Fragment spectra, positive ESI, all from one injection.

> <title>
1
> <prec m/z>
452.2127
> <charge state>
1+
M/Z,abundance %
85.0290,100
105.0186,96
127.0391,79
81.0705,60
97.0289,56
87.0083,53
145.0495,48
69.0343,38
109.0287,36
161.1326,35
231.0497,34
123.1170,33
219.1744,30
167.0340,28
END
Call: C19H34NO11+; most likely C19H30O11 as [M+NH4]+. No structure assigned. Estimated probability 0.91. Energy setting: 27.5.
Peak assignments: 69.0343 C4H5O+; 81.0705 C6H9+; 85.0290 C4H5O2+; 87.0083 C3H3O3+; 97.0289 C5H5O2+; 105.0186 C3H5O4+; 109.0287 C6H5O2+; 123.1170 C9H15+; 127.0391 C6H7O3+; 145.0495 C6H9O4+; 161.1326 C12H17+; 167.0340 C8H7O4+; 219.1744 C15H23O+; 231.0497 C9H11O7+

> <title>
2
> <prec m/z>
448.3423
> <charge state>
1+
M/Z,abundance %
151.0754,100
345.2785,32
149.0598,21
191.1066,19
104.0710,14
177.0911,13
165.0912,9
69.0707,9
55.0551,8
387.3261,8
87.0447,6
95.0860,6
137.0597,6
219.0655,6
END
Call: The ion is C27H46NO4+. Estimated probability 0.97. Energy setting: 27.5.
Peak assignments: 55.0551 C4H7+; 69.0707 C5H9+; 87.0447 C4H7O2+; 95.0860 C7H11+; 137.0597 C8H9O2+; 149.0598 C9H9O2+; 151.0754 C9H11O2+; 165.0912 C10H13O2+; 177.0911 C11H13O2+; 191.1066 C12H15O2+; 219.0655 C12H11O4+; 345.2785 C23H37O2+; 387.3261 C26H43O2+

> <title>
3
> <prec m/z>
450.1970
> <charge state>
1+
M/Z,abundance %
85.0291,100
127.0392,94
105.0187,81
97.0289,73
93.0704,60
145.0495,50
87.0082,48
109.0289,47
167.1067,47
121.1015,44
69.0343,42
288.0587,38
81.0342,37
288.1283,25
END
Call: The ion is C19H32NO11+. Estimated probability 1.00. Energy setting: 27.5.
Peak assignments: 69.0343 C4H5O+; 81.0342 C5H5O+; 85.0291 C4H5O2+; 87.0082 C3H3O3+; 93.0704 C7H9+; 97.0289 C5H5O2+; 105.0187 C3H5O4+; 109.0289 C6H5O2+; 121.1015 C9H13+; 127.0392 C6H7O3+; 145.0495 C6H9O4+; 167.1067 C10H15O2+; 288.1283 C9H22NO9+

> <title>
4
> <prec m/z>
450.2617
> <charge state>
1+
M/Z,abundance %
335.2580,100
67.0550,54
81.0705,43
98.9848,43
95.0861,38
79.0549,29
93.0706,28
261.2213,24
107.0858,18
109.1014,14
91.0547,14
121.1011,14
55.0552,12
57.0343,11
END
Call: The ion is C21H41NO7P+. Estimated probability 0.99. Energy setting: 27.5.
Peak assignments: 55.0552 C4H7+; 57.0343 C3H5O+; 67.0550 C5H7+; 79.0549 C6H7+; 81.0705 C6H9+; 91.0547 C7H7+; 93.0706 C7H9+; 95.0861 C7H11+; 98.9848 H4O4P+; 107.0858 C8H11+; 109.1014 C8H13+; 121.1011 C9H13+; 261.2213 C18H29O+

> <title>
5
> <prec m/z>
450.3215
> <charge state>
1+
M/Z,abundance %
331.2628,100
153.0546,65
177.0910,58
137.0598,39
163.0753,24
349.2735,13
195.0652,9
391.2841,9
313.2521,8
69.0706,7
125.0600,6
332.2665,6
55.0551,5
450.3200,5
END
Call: Ion formula probably C26H44NO5+. Estimated probability 0.88. Energy setting: 27.5.
Peak assignments: 55.0551 C4H7+; 69.0706 C5H9+; 125.0600 C7H9O2+; 137.0598 C8H9O2+; 153.0546 C8H9O3+; 163.0753 C10H11O2+; 177.0910 C11H13O2+; 195.0652 C10H11O4+; 313.2521 C22H33O+; 331.2628 C22H35O2+; 349.2735 C22H37O3+; 391.2841 C24H39O4+; 450.3200 C26H44NO5+ (precursor)

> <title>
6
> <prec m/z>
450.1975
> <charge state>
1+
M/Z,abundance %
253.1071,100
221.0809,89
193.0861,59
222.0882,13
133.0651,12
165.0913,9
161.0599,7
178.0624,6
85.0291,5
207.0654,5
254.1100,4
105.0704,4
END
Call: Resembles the [M+NH4]+ spectrum of Geniposide (COC(=O)C1=COC(OC2OC(CO)C(O)C(O)C2O)C2C(CO)=CCC12, m/z 406.1708); the precursor differs by +C2H4O. So [M+NH4]+ of C19H28O11. The formula is firmer than the structure. Energy setting: 27.5.
Peak assignments: 85.0291 C4H5O2+; 105.0704 C8H9+; 133.0651 C9H9O+; 165.0913 C10H13O2+; 193.0861 C11H13O3+; 221.0809 C12H13O4+; 222.0882 C12H14O4+•; 253.1071 C13H17O5+

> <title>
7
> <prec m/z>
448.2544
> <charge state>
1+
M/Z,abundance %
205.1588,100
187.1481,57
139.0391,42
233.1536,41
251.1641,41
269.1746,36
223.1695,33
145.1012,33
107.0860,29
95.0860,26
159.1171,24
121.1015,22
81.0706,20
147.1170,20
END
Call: C21H38NO9+; most likely C21H34O9 as [M+NH4]+. No structure assigned. Estimated probability 0.96. Energy setting: 27.5.
Peak assignments: 81.0706 C6H9+; 95.0860 C7H11+; 107.0860 C8H11+; 121.1015 C9H13+; 139.0391 C7H7O3+; 145.1012 C11H13+; 147.1170 C11H15+; 159.1171 C12H15+; 187.1481 C14H19+; 205.1588 C14H21O+; 223.1695 C14H23O2+; 233.1536 C15H21O2+; 251.1641 C15H23O3+; 269.1746 C15H25O4+

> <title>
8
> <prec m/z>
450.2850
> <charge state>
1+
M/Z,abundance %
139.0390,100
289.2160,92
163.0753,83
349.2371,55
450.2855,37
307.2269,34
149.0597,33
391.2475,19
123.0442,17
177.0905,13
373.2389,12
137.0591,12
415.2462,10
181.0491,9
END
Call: The ion is C25H40NO6+. Estimated probability 0.96. Energy setting: 27.5.
Peak assignments: 123.0442 C7H7O2+; 137.0591 C8H9O2+; 139.0390 C7H7O3+; 149.0597 C9H9O2+; 163.0753 C10H11O2+; 177.0905 C11H13O2+; 181.0491 C9H9O4+; 289.2160 C19H29O2+; 307.2269 C19H31O3+; 349.2371 C21H33O4+; 391.2475 C23H35O5+; 450.2855 C25H40NO6+ (precursor)

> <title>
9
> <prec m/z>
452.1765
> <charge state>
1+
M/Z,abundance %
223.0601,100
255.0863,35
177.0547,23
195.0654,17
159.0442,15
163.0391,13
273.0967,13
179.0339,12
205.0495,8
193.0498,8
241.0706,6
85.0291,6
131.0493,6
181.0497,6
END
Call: C18H30NO12+; most likely C18H26O12 as [M+NH4]+. No structure assigned. Estimated probability 1.00. Energy setting: 27.5.
Peak assignments: 85.0291 C4H5O2+; 131.0493 C9H7O+; 159.0442 C10H7O2+; 163.0391 C9H7O3+; 177.0547 C10H9O3+; 179.0339 C9H7O4+; 181.0497 C9H9O4+; 193.0498 C10H9O4+; 195.0654 C10H11O4+; 205.0495 C11H9O4+; 223.0601 C11H11O5+; 241.0706 C11H13O6+; 255.0863 C12H15O6+; 273.0967 C12H17O7+

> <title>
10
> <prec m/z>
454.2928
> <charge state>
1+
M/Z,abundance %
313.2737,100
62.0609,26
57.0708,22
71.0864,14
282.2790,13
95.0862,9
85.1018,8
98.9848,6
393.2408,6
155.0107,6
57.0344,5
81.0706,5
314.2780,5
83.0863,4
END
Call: Level 3: LPE 16:0 | C21H44NO7P | [M+H]+. Energy setting: 27.5.
Peak assignments: 57.0344 C3H5O+; 57.0708 C4H9+; 62.0609 C2H8NO+; 71.0864 C5H11+; 81.0706 C6H9+; 83.0863 C6H11+; 85.1018 C6H13+; 95.0862 C7H11+; 98.9848 H4O4P+; 155.0107 C3H8O5P+; 282.2790 C18H36NO+; 313.2737 C19H37O3+; 393.2408 C19H38O6P+

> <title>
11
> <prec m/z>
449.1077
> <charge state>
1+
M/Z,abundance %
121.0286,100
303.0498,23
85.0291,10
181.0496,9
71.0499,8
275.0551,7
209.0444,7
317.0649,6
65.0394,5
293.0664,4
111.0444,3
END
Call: The ion is C21H21O11+. Estimated probability 1.00. Energy setting: 27.5.
Peak assignments: 65.0394 C5H5+; 71.0499 C4H7O+; 85.0291 C4H5O2+; 121.0286 C7H5O2+; 181.0496 C9H9O4+; 209.0444 C10H9O5+; 275.0551 C14H11O6+; 303.0498 C15H11O7+; 317.0649 C16H13O7+

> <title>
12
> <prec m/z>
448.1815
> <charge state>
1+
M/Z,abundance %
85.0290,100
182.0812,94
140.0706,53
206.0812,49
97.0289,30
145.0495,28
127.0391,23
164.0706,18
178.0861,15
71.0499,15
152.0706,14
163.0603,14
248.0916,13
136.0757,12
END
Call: The ion is C19H30NO11+. Estimated probability 0.95. Energy setting: 27.5.
Peak assignments: 71.0499 C4H7O+; 85.0290 C4H5O2+; 97.0289 C5H5O2+; 127.0391 C6H7O3+; 136.0757 C8H10NO+; 140.0706 C7H10NO2+; 145.0495 C6H9O4+; 152.0706 C8H10NO2+; 163.0603 C6H11O5+; 164.0706 C9H10NO2+; 178.0861 C10H12NO2+; 182.0812 C9H12NO3+; 206.0812 C11H12NO3+

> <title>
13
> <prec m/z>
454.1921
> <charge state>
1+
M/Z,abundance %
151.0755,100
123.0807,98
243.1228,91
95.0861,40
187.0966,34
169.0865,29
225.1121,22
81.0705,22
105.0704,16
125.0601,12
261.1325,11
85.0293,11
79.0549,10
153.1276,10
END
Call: C18H32NO12+; most likely C18H28O12 as [M+NH4]+. No structure assigned. Estimated probability 0.96. Energy setting: 27.5.
Peak assignments: 79.0549 C6H7+; 81.0705 C6H9+; 85.0293 C4H5O2+; 95.0861 C7H11+; 105.0704 C8H9+; 123.0807 C8H11O+; 125.0601 C7H9O2+; 151.0755 C9H11O2+; 153.1276 C10H17O+; 169.0865 C9H13O3+; 187.0966 C9H15O4+; 225.1121 C12H17O4+; 243.1228 C12H19O5+; 261.1325 C12H21O6+

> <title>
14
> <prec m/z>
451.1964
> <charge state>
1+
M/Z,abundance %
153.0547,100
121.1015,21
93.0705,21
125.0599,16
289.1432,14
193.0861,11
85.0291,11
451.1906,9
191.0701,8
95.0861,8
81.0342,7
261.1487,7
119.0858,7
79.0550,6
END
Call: The ion is C23H31O9+. Estimated probability 0.94. Energy setting: 27.5.
Peak assignments: 79.0550 C6H7+; 81.0342 C5H5O+; 85.0291 C4H5O2+; 93.0705 C7H9+; 95.0861 C7H11+; 119.0858 C9H11+; 121.1015 C9H13+; 125.0599 C7H9O2+; 153.0547 C8H9O3+; 191.0701 C11H11O3+; 193.0861 C11H13O3+; 261.1487 C16H21O3+; 289.1432 C17H21O4+

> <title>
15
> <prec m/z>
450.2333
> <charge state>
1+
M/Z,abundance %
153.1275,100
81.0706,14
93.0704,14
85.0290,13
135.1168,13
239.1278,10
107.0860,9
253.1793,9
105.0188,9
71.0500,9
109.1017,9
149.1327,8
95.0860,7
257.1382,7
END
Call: C20H36NO10+; most likely C20H32O10 as [M+NH4]+. No structure assigned. Estimated probability 0.94. Energy setting: 27.5.
Peak assignments: 71.0500 C4H7O+; 81.0706 C6H9+; 85.0290 C4H5O2+; 93.0704 C7H9+; 95.0860 C7H11+; 105.0188 C3H5O4+; 107.0860 C8H11+; 109.1017 C8H13+; 135.1168 C10H15+; 149.1327 C11H17+; 153.1275 C10H17O+; 239.1278 C13H19O4+; 253.1793 C15H25O3+; 257.1382 C13H21O5+

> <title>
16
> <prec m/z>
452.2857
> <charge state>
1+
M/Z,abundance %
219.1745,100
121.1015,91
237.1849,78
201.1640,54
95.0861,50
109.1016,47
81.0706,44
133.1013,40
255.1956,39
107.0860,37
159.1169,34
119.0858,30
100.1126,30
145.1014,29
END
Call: The ion is C21H42NO9+. Estimated probability 0.99. Energy setting: 27.5.
Peak assignments: 81.0706 C6H9+; 95.0861 C7H11+; 107.0860 C8H11+; 109.1016 C8H13+; 119.0858 C9H11+; 121.1015 C9H13+; 133.1013 C10H13+; 145.1014 C11H13+; 159.1169 C12H15+; 201.1640 C15H21+; 219.1745 C15H23O+; 237.1849 C15H25O2+; 255.1956 C15H27O3+

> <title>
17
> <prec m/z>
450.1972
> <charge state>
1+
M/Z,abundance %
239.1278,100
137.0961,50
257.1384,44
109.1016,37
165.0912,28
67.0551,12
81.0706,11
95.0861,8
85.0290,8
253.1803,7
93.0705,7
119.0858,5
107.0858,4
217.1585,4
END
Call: C19H32NO11+; most likely C19H28O11 as [M+NH4]+. No structure assigned. Estimated probability 0.98. Energy setting: 27.5.
Peak assignments: 67.0551 C5H7+; 81.0706 C6H9+; 85.0290 C4H5O2+; 93.0705 C7H9+; 95.0861 C7H11+; 107.0858 C8H11+; 109.1016 C8H13+; 119.0858 C9H11+; 137.0961 C9H13O+; 165.0912 C10H13O2+; 217.1585 C15H21O+; 239.1278 C13H19O4+; 253.1803 C15H25O3+; 257.1384 C13H21O5+

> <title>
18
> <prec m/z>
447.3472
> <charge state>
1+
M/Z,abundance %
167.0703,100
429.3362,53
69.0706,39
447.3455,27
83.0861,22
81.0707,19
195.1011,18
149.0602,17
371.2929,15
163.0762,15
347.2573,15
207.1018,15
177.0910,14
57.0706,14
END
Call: The ion is C28H47O4+. Estimated probability 0.99. Energy setting: 27.5.
Peak assignments: 57.0706 C4H9+; 69.0706 C5H9+; 81.0707 C6H9+; 83.0861 C6H11+; 149.0602 C9H9O2+; 163.0762 C10H11O2+; 167.0703 C9H11O3+; 177.0910 C11H13O2+; 195.1011 C11H15O3+; 207.1018 C12H15O3+; 347.2573 C22H35O3+; 429.3362 C28H45O3+; 447.3455 C28H47O4+ (precursor)

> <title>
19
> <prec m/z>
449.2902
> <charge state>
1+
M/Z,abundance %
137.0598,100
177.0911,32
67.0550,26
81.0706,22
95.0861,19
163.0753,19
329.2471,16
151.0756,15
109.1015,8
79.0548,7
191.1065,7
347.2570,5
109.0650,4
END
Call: The ion is C26H41O6+. Estimated probability 0.98. Energy setting: 27.5.
Peak assignments: 67.0550 C5H7+; 79.0548 C6H7+; 81.0706 C6H9+; 95.0861 C7H11+; 109.1015 C8H13+; 137.0598 C8H9O2+; 151.0756 C9H11O2+; 163.0753 C10H11O2+; 177.0911 C11H13O2+; 191.1065 C12H15O2+; 329.2471 C22H33O2+

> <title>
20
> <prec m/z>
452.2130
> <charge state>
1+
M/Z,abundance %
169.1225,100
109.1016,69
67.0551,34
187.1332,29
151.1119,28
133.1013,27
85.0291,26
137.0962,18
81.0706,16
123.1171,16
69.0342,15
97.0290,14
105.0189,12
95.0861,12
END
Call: C19H34NO11+; most likely C19H30O11 as [M+NH4]+. No structure assigned. Estimated probability 0.98. Energy setting: 27.5.
Peak assignments: 67.0551 C5H7+; 69.0342 C4H5O+; 81.0706 C6H9+; 85.0291 C4H5O2+; 95.0861 C7H11+; 97.0290 C5H5O2+; 105.0189 C3H5O4+; 109.1016 C8H13+; 123.1171 C9H15+; 133.1013 C10H13+; 137.0962 C9H13O+; 151.1119 C10H15O+; 169.1225 C10H17O2+; 187.1332 C10H19O3+

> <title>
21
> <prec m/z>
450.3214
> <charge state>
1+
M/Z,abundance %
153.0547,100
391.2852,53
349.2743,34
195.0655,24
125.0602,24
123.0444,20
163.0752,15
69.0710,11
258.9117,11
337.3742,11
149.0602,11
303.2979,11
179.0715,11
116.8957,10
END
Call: The ion is C26H44NO5+. Estimated probability 0.96. Energy setting: 27.5.
Peak assignments: 123.0444 C7H7O2+; 125.0602 C7H9O2+; 149.0602 C9H9O2+; 153.0547 C8H9O3+; 163.0752 C10H11O2+; 195.0655 C10H11O4+; 349.2743 C22H37O3+; 391.2852 C24H39O4+

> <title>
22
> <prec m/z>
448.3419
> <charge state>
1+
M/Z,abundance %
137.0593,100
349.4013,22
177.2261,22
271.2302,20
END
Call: The ion is C27H46NO4+. Estimated probability 0.95. Energy setting: 27.5.
Peak assignments: 137.0593 C8H9O2+; 271.2302 C19H29N+•

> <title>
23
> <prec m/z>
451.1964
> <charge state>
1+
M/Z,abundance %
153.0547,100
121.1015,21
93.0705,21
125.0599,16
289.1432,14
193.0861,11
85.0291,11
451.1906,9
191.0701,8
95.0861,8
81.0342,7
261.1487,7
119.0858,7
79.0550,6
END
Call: The ion is C23H31O9+. Estimated probability 0.94. Energy setting: 27.5.
Peak assignments: 79.0550 C6H7+; 81.0342 C5H5O+; 85.0291 C4H5O2+; 93.0705 C7H9+; 95.0861 C7H11+; 119.0858 C9H11+; 121.1015 C9H13+; 125.0599 C7H9O2+; 153.0547 C8H9O3+; 191.0701 C11H11O3+; 193.0861 C11H13O3+; 261.1487 C16H21O3+; 289.1432 C17H21O4+

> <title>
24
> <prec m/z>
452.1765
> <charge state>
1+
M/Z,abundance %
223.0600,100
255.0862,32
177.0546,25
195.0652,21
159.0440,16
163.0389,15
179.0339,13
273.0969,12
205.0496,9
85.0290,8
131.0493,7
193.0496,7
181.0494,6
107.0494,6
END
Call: C18H30NO12+; most likely C18H26O12 as [M+NH4]+. No structure assigned. Class: Prenol lipids. Estimated probability 1.00. Energy setting: 27.5.
Peak assignments: 85.0290 C4H5O2+; 107.0494 C7H7O+; 131.0493 C9H7O+; 159.0440 C10H7O2+; 163.0389 C9H7O3+; 177.0546 C10H9O3+; 179.0339 C9H7O4+; 181.0494 C9H9O4+; 193.0496 C10H9O4+; 195.0652 C10H11O4+; 205.0496 C11H9O4+; 223.0600 C11H11O5+; 255.0862 C12H15O6+; 273.0969 C12H17O7+

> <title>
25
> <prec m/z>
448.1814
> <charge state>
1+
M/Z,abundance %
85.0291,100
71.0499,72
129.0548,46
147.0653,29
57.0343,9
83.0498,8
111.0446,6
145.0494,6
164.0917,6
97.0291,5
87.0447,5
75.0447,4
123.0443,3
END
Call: C19H30NO11+; most likely C19H26O11 as [M+NH4]+. No structure assigned. Class: Organooxygen compounds. Estimated probability 0.99. Energy setting: 27.5.
Candidates for C19H26O11 [M+NH4]+, with the chance of each: CC1OC(OCC2OC(OC(=O)c3ccccc3)C(O)C(O)C2O)C(O)C(O)C1O (in silico) (0.11); none of these (0.89)
Peak assignments: 57.0343 C3H5O+; 71.0499 C4H7O+; 83.0498 C5H7O+; 85.0291 C4H5O2+; 87.0447 C4H7O2+; 97.0291 C5H5O2+; 111.0446 C6H7O2+; 129.0548 C6H9O3+; 145.0494 C6H9O4+; 147.0653 C6H11O4+; 164.0917 C6H14NO4+

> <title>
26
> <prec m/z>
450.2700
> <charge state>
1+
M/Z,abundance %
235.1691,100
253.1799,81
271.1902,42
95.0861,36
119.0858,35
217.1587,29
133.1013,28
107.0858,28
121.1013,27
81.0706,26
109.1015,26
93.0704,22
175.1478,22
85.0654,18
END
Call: C21H40NO9+; most likely C21H36O9 as [M+NH4]+. No structure assigned. Estimated probability 0.99. Energy setting: 27.5.
Peak assignments: 81.0706 C6H9+; 85.0654 C5H9O+; 93.0704 C7H9+; 95.0861 C7H11+; 107.0858 C8H11+; 109.1015 C8H13+; 119.0858 C9H11+; 121.1013 C9H13+; 133.1013 C10H13+; 175.1478 C13H19+; 217.1587 C15H21O+; 235.1691 C15H23O2+; 253.1799 C15H25O3+; 271.1902 C15H27O4+

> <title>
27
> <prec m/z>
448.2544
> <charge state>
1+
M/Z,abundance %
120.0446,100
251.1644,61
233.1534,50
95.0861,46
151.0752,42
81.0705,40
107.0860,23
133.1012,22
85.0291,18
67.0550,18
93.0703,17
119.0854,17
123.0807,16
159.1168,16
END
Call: The ion is C21H38NO9+. Estimated probability 0.99. Energy setting: 27.5.
Peak assignments: 67.0550 C5H7+; 81.0705 C6H9+; 85.0291 C4H5O2+; 93.0703 C7H9+; 95.0861 C7H11+; 107.0860 C8H11+; 119.0854 C9H11+; 123.0807 C8H11O+; 133.1012 C10H13+; 151.0752 C9H11O2+; 159.1168 C12H15+; 233.1534 C15H21O2+; 251.1644 C15H23O3+

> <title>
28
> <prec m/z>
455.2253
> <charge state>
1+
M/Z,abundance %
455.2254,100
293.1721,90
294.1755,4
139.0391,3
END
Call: C21H36NaO9+; most likely C21H36O9 as [M+Na]+. No structure assigned. Estimated probability 0.99. Energy setting: 27.5.
Candidates for C21H36O9 [M+Na]+, with the chance of each: Glucosyl (2E,6E,10x)-10,11-dihydroxy-2,6-farnesadienoate, CC(=CC(=O)OC1OC(CO)C(O)C(O)C1O)CCC=C(C)CCC(O)C(C)(C)O (0.13); none of these (0.87)
Peak assignments: 293.1721 C15H26NaO4+; 455.2254 C21H36NaO9+ (precursor)

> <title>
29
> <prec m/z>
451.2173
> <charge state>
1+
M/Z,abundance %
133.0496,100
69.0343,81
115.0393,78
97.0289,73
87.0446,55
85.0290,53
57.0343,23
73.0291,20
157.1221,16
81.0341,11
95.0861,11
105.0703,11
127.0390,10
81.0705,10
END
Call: The ion is C20H35O11+. Estimated probability 0.91. Energy setting: 27.5.
Peak assignments: 57.0343 C3H5O+; 69.0343 C4H5O+; 73.0291 C3H5O2+; 81.0341 C5H5O+; 81.0705 C6H9+; 85.0290 C4H5O2+; 87.0446 C4H7O2+; 95.0861 C7H11+; 97.0289 C5H5O2+; 105.0703 C8H9+; 115.0393 C5H7O3+; 127.0390 C6H7O3+; 133.0496 C5H9O4+; 157.1221 C9H17O2+

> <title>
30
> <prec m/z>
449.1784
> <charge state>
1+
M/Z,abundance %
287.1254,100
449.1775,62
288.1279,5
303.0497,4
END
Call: C21H30NaO9+; most likely C21H30O9 as [M+Na]+. No structure assigned. Estimated probability 0.91. Energy setting: 27.5.
Peak assignments: 287.1254 C15H20NaO4+; 449.1775 C21H30NaO9+ (precursor)

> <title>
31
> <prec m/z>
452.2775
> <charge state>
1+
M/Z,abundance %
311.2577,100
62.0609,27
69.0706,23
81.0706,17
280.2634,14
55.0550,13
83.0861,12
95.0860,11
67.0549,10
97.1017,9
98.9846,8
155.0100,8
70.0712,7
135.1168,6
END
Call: lysophosphatidylethanolamine; LPE 16:1; C21H42NO7P; [M+H]+. The chain is known only by its carbons and double bonds. Energy setting: 27.5.
Peak assignments: 55.0550 C4H7+; 62.0609 C2H8NO+; 67.0549 C5H7+; 69.0706 C5H9+; 81.0706 C6H9+; 83.0861 C6H11+; 95.0860 C7H11+; 97.1017 C7H13+; 98.9846 H4O4P+; 135.1168 C10H15+; 155.0100 C3H8O5P+; 280.2634 C18H34NO+; 311.2577 C19H35O3+

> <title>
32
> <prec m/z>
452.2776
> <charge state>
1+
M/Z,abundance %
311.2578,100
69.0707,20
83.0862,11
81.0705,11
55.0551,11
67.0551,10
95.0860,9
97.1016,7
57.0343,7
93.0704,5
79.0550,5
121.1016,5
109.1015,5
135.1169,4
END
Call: Lipid: LPE 16:1 (C21H42NO7P, [M+H]+). Energy setting: 27.5.
Peak assignments: 55.0551 C4H7+; 57.0343 C3H5O+; 67.0551 C5H7+; 69.0707 C5H9+; 79.0550 C6H7+; 81.0705 C6H9+; 83.0862 C6H11+; 93.0704 C7H9+; 95.0860 C7H11+; 97.1016 C7H13+; 109.1015 C8H13+; 121.1016 C9H13+; 135.1169 C10H15+; 311.2578 C19H35O3+

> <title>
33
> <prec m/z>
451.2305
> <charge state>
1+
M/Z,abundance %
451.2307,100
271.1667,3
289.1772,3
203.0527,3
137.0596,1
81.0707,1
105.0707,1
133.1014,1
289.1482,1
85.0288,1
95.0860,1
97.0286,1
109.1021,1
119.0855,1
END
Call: C22H36NaO8+; most likely C22H36O8 as [M+Na]+. No structure assigned. Estimated probability 0.97. Energy setting: 27.5.
Peak assignments: 81.0707 C6H9+; 85.0288 C4H5O2+; 95.0860 C7H11+; 97.0286 C5H5O2+; 105.0707 C8H9+; 109.1021 C8H13+; 119.0855 C9H11+; 133.1014 C10H13+; 137.0596 C8H9O2+; 203.0527 C6H12NaO6+; 271.1667 C16H24NaO2+; 289.1772 C16H26NaO3+; 451.2307 C22H36NaO8+ (precursor)

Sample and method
Species named by the depositors: Ardisia japonica
MS platform: Q Exactive
Title: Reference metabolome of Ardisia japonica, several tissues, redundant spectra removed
